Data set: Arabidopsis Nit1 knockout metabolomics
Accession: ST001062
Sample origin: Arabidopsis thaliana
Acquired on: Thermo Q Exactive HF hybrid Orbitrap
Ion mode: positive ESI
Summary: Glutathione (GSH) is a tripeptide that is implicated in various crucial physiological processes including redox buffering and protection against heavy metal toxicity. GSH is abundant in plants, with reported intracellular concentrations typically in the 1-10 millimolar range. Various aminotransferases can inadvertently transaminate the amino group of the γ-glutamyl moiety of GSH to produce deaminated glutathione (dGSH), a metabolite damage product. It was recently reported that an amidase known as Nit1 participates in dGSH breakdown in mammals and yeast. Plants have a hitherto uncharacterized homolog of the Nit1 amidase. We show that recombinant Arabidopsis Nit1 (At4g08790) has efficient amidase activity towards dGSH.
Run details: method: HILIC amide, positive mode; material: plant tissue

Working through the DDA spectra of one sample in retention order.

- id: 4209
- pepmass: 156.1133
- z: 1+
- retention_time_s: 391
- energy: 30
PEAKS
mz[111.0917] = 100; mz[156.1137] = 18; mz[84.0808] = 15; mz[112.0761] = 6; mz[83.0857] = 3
C7H14N3O+; most likely C7H13N3O as [M+H]+. No structure assigned. Class: Carboxylic acids and derivatives.
Peak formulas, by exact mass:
156.1137: C7H14N3O+ (precursor)
112.0761: C6H10NO+ (CH4N2 lost)
111.0917: C6H11N2+ (CH3NO lost)
84.0808: C5H10N+ (C2H4N2O lost)

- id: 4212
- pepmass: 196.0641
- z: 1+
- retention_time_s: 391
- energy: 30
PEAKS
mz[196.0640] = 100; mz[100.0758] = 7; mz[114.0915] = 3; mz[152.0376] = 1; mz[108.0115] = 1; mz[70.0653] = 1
Level 2: MES | C6H13NO4S | [M+H]+ | O=S(=O)(O)CCN1CCOCC1. Compound class: Organoheterocyclic compounds / Oxazinanes.
Peak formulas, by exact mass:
196.0640: C6H14NO4S+ (precursor)
152.0376: C4H10NO3S+ (C2H4O lost)
114.0915: C6H12NO+ (H2O3S lost)
108.0115: C2H6NO2S+ (C4H8O2 lost)
100.0758: C5H10NO+ methylene-morpholinium
70.0653: C4H8N+

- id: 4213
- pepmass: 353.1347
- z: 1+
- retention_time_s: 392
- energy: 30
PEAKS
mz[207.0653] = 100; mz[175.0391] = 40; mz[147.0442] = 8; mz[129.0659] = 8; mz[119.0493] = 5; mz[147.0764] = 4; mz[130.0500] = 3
C16H21N2O7+; most likely C16H20N2O7 as [M+H]+. No structure assigned. Class: Carboxylic acids and derivatives.
Peak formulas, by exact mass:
207.0653: C11H11O4+
175.0391: C10H7O3+
147.0442: C9H7O2+
129.0659: C5H9N2O2+
119.0493: C8H7O+
Structure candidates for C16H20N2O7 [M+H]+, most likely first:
COc1cc(C=CC(=O)NC(CCC(N)=O)C(=O)O)cc(OC)c1O (in silico) 0.22
none of these 0.78

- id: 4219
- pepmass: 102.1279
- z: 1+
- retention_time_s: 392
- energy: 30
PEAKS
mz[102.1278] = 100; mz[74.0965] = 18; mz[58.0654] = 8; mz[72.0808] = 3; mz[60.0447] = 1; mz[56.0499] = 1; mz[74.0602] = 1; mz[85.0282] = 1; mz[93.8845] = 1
C6H16N+; most likely C6H15N as [M+H]+. No structure assigned. Class: Organonitrogen compounds.
Peak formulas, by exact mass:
102.1278: C6H16N+ (precursor)
74.0965: C4H12N+ (C2H4 lost)
72.0808: C4H10N+ (C2H6 lost)
58.0654: C3H8N+ (C3H8 lost)
Structure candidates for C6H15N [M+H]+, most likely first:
Triethylamine, CCN(CC)CC 0.45
none of these 0.55

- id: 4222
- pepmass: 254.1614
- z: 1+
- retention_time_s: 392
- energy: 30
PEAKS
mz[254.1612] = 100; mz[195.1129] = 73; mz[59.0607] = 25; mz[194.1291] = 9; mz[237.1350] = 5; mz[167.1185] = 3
Composition C11H20N5O2+; not identified further.
Peak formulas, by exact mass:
254.1612: C11H20N5O2+ (precursor)
237.1350: C11H17N4O2+ (NH3 lost)
195.1129: C10H15N2O2+ (CH5N3 lost)
194.1291: C10H16N3O+ (CH4N2O lost)
59.0607: C2H7N2+

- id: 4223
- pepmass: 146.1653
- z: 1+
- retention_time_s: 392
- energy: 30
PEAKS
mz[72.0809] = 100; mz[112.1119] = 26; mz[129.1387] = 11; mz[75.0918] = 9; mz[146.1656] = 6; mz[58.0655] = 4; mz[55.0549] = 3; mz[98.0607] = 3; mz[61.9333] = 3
[M+H]+ of spermidine (C7H19N3); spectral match. NCCCCNCCCN. Class: Organic nitrogen compounds / Organonitrogen compounds.
Peak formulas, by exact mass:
146.1656: C7H20N3+ (precursor)
129.1387: C7H17N2+ (NH3 lost)
75.0918: C3H11N2+ (C4H9N lost)
72.0809: C4H10N+ (C3H10N2 lost)
58.0655: C3H8N+ (C4H12N2 lost)

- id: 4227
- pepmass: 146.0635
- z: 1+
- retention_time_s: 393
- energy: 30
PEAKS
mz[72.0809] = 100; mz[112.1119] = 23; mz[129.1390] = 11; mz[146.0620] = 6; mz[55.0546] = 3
C6H12NOS+; most likely C6H11NOS as [M+H]+. No structure assigned.
Peak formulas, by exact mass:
146.0620: C6H12NOS+ (precursor)
72.0809: C4H10N+ (C2H2OS lost)
Structure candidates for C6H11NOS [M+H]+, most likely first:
2-propan-2-yl-1,3-thiazolidin-4-one, CC(C)C1NC(=O)CS1 0.07
6,6-dimethylthiomorpholin-3-one, CC1(C)CNC(=O)CS1 0.05
2-propyl-1,3-thiazolidin-4-one, CCCC1NC(=O)CS1 0.04
none of these 0.84

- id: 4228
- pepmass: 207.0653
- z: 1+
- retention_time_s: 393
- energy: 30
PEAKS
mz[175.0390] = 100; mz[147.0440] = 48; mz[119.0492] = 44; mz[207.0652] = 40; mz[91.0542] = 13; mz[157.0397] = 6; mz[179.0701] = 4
Composition C11H11O4+; not identified further. Class: Cinnamic acids and derivatives.
Peak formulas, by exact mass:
207.0652: C11H11O4+ (precursor)
179.0701: C10H11O3+ (CO lost)
175.0390: C10H7O3+ (CH4O lost)
147.0440: C9H7O2+ (C2H4O2 lost)
119.0492: C8H7O+ (C3H4O3 lost)
91.0542: C7H7+
